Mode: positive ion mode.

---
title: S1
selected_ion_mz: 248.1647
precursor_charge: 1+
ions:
  75.0446: 2  # C3H7O2+
  100.0763: 4  # C5H10NO+
  125.0599: 2  # C7H9O2+
  131.0859: 3  # C10H11+
  149.0965: 2  # C10H13O+
  190.1228: 2  # C12H16NO+
  202.0519: 1
  202.0876: 2
  202.1230: 2  # C13H16NO+
  202.9122: 1
  204.1028: 2  # C12H14NO2+
  220.0975: 3
  230.1193: 2
  230.1549: 2  # C15H20NO+
  248.1653: 100  # C15H22NO2+ (precursor)
ID: The ion is C15H22NO2+. RT 2.0 min.

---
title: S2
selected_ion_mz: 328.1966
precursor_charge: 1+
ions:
  59.0498: 31  # C3H7O+
  74.0971: 25
  89.0602: 34  # C4H9O2+
  103.0395: 6  # C4H7O3+
  103.0753: 6  # C5H11O2+
  117.0549: 100  # C5H9O3+
  133.0859: 14  # C6H13O3+
  222.1122: 6
  264.1242: 5
  310.1281: 5
ID: The ion is C13H30NO8+. RT 3.0 min.

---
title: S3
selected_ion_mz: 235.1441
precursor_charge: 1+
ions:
  119.0858: 5  # C9H11+
  147.0808: 6  # C10H11O+
  161.0597: 5  # C10H9O2+
  161.0958: 7  # C11H13O+
  175.1241: 8  # C11H15N2+
  188.0946: 6
  189.0896: 7
  203.1180: 100  # C12H15N2O+
  235.1451: 41  # C13H19N2O2+ (precursor)
ID: The ion is C13H19N2O2+. RT 2.3 min.

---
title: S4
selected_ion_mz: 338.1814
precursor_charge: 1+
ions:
  58.0659: 65  # C3H8N+
  60.0449: 14  # C2H6NO+
  70.0656: 18  # C4H8N+
  74.0607: 52  # C3H8NO+
  83.0495: 15  # C5H7O+
  84.0447: 22  # C4H6NO+
  85.0287: 18  # C4H5O2+
  86.0605: 15  # C4H8NO+
  87.0444: 27  # C4H7O2+
  88.0762: 34  # C4H10NO+
  98.0604: 38  # C5H8NO+
  102.0555: 14  # C4H8NO2+
  112.0757: 25  # C6H10NO+
  118.0864: 32  # C5H12NO2+
  130.0862: 17  # C6H12NO2+
  142.0860: 25  # C7H12NO2+
  144.1017: 34  # C7H14NO2+
  160.0970: 100  # C7H14NO3+
  174.1124: 40  # C8H16NO3+
  192.1229: 18  # C8H18NO4+
  306.1547: 48  # C13H24NO7+
  320.1684: 27
ID: C14H28NO8+; most likely C14H27NO8 as [M+H]+. No structure assigned. Class: Organooxygen compounds. RT 0.8 min.

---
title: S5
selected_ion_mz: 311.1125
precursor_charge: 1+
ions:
  83.0496: 58  # C5H7O+
  124.0759: 73
  131.0855: 65  # C10H11+
  135.0806: 68  # C9H11O+
  147.0802: 63  # C10H11O+
  157.1013: 58  # C12H13+
  159.0804: 94  # C11H11O+
  163.0751: 70  # C10H11O2+
  173.0962: 100  # C12H13O+
  175.0754: 70  # C11H11O2+
  175.1118: 57  # C12H15O+
  177.0909: 69  # C11H13O2+
  191.0691: 69
  201.0906: 84
  205.0856: 68  # C12H13O3+
  217.9681: 85
  219.1005: 80
  229.0860: 71  # C14H13O3+
  247.0983: 74
  265.1156: 77
  293.1152: 86
  293.1479: 63
ID: C15H19O7+; most likely C15H18O7 as [M+H]+. No structure assigned. RT 2.6 min.

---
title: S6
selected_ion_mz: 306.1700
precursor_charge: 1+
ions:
  107.0859: 1  # C8H11+
  122.0597: 1  # C7H8NO+
  155.9167: 2
  162.0922: 1  # C10H12NO+
  176.1072: 2  # C11H14NO+
  202.1228: 2  # C13H16NO+
  232.0971: 2  # C13H14NO3+
  244.1328: 1
  246.1489: 2  # C15H20NO2+
  260.0944: 3
  260.1323: 2
  260.1651: 3  # C16H22NO2+
  261.1252: 2
  288.0870: 2
  288.1253: 4
  288.1608: 5  # C17H22NO3+
  288.1960: 3
  306.1696: 100  # C17H24NO4+ (precursor)
ID: The ion is C17H24NO4+. RT 1.8 min.
Possible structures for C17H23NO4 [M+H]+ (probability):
- Lunacridine, COc1c(CC(O)C(C)C)c(=O)n(C)c2c(OC)cccc12, p=0.14
- none of these, p=0.86

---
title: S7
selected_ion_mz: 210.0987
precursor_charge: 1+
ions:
  58.0658: 2  # C3H8N+
  121.0638: 1
  122.0597: 2
  126.0659: 7  # C5H8N3O+
  136.0753: 2
  148.9783: 2
  150.0910: 3  # C7H10N4+•
  150.1264: 2
  151.0952: 1
  152.1057: 1
  154.0611: 4  # C6H8N3O2+
  164.0701: 4  # C7H8N4O+•
  164.1075: 2
  164.1425: 2
  192.0652: 4  # C8H8N4O2+•
  192.1009: 9
  192.1372: 3
  195.0750: 26  # C7H9N5O2+•
  210.0978: 100  # C8H12N5O2+ (precursor)
ID: C8H12N5O2+; most likely C8H11N5O2 as [M+H]+. No structure assigned. RT 1.1 min.
Possible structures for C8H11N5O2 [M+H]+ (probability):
- 8-hydroxy-6-imino-1,3,9-trimethylpurin-2-one, Cn1c(=N)c2nc(O)n(C)c2n(C)c1=O, p=0.08
- 2-amino-6-methoxy-7,9-dimethylpurin-8-one, COc1nc(N)nc2c1n(C)c(=O)n2C, p=0.06
- 8-Aminocaffeine, Cn1c(=O)c2c(nc(N)n2C)n(C)c1=O, p=0.04
- Cn1c(=O)c2c(nc(O)n2C)n(C)c1=N (in silico), p=0.03
- none of these, p=0.79

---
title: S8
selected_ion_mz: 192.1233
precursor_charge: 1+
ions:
  60.0450: 13  # C2H6NO+
  74.0606: 100  # C3H8NO+
  84.0451: 7  # C4H6NO+
  86.0604: 10  # C4H8NO+
  99.0442: 24  # C5H7O2+
  104.0713: 7  # C4H10NO2+
  118.0862: 41  # C5H12NO2+
  124.8560: 6
  131.0729: 8
  146.0599: 8
  146.0959: 20
  160.0958: 20
  164.0693: 9
  164.1064: 8
  169.0334: 8
  174.0902: 26
ID: The ion is C8H18NO4+. RT 0.8 min.
Possible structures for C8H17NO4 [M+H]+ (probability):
- 5-amino-4,6-dimethoxy-2-methyloxan-3-ol, COC1OC(C)C(O)C(OC)C1N, p=0.09
- 4-amino-2-methoxy-4,6-dimethyloxane-3,5-diol, COC1OC(C)C(O)C(C)(N)C1O (in silico), p=0.07
- 5-amino-2,3-dimethoxy-6-methyloxan-4-ol, COC1OC(C)C(N)C(O)C1OC, p=0.06
- 2-methoxy-6-methyl-4-(methylamino)oxane-3,5-diol, CNC1C(O)C(C)OC(OC)C1O (in silico), p=0.03
- none of these, p=0.75

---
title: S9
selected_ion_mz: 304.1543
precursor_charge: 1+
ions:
  74.0971: 16  # C4H12N+
  119.0858: 5  # C9H11+
  121.1012: 12  # C9H13+
  143.0862: 5  # C11H11+
  150.0553: 15  # C8H8NO2+
  154.9808: 4
  218.8731: 14
  230.1184: 19  # C14H16NO2+
  244.0631: 4
  258.0808: 5
  258.1181: 7
  258.1494: 39  # C16H20NO2+
  260.1674: 5
  286.0737: 6
  286.1114: 4
  286.1444: 19  # C17H20NO3+
  286.1800: 9
  304.1544: 100  # C17H22NO4+ (precursor)
ID: C17H22NO4+; most likely C17H21NO4 as [M+H]+. No structure assigned. RT 2.5 min.

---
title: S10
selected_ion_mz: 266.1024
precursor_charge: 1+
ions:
  69.0342: 5  # C4H5O+
  95.0497: 5  # C6H7O+
  110.0604: 6  # C6H8NO+
  146.0957: 5
  174.0914: 12  # C11H12NO+
  176.1069: 5  # C11H14NO+
  192.1018: 6  # C11H14NO2+
  194.1177: 10  # C11H16NO2+
  202.0860: 20  # C12H12NO2+
  204.1024: 7  # C12H14NO2+
  204.1753: 10
  206.0825: 10  # C11H12NO3+
  206.1177: 7
  220.0956: 21
  220.1344: 5
  230.0814: 36  # C13H12NO3+
  234.1137: 6
  238.1071: 49  # C12H16NO4+
  248.0643: 5
  248.0921: 36  # C13H14NO4+
  248.1285: 13
  266.1023: 100  # C13H16NO5+ (precursor)
ID: The ion is C13H16NO5+. RT 2.8 min.

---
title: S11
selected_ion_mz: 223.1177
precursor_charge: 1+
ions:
  59.0498: 56  # C3H7O+
  87.0445: 12  # C4H7O2+
  89.0602: 11  # C4H9O2+
  103.0395: 4  # C4H7O3+
  117.0549: 100  # C5H9O3+
  121.0652: 4  # C8H9O+
ID: C9H19O6+; most likely C9H18O6 as [M+H]+. No structure assigned. RT 2.1 min.
Possible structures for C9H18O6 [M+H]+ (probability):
- methyl 2-[2-[2-(2-hydroxyethoxy)ethoxy]ethoxy]acetate, COC(=O)COCCOCCOCCO, p=0.22
- 2-[2-(2-hydroxyethoxy)ethoxy]ethyl 2-methoxyacetate, COCC(=O)OCCOCCOCCO, p=0.12
- none of these, p=0.66

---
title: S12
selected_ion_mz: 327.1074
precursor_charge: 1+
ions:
  74.0970: 42
  83.0496: 15  # C5H7O+
  89.0603: 100  # C4H9O2+
  119.0855: 14  # C9H11+
  133.0863: 25  # C6H13O3+
  133.1010: 14  # C10H13+
  135.0805: 17  # C9H11O+
  145.1010: 16  # C11H13+
  147.0801: 17  # C10H11O+
  151.0751: 13  # C9H11O2+
  161.0955: 13
  163.0750: 13  # C10H11O2+
  173.0958: 21  # C12H13O+
  175.0753: 21  # C11H11O2+
  177.0909: 16  # C11H13O2+
  189.0911: 19  # C12H13O2+
  217.0854: 24
  217.9693: 21
  221.0811: 14  # C12H13O4+
  235.0968: 14  # C13H15O4+
  263.0919: 18  # C14H15O5+
  309.0966: 17
ID: C15H19O8+; most likely C15H18O8 as [M+H]+. No structure assigned. RT 2.8 min.

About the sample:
Source given for the study: environmental samples
Instrument: Q Exactive HF
Preparation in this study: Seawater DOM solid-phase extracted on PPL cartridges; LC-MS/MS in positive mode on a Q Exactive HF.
Material: seawater dissolved organic matter
Extract: PPL solid-phase extraction
Method: LC-MS/MS positive mode, Q Exactive HF
Setting: incubation experiment E3
Study: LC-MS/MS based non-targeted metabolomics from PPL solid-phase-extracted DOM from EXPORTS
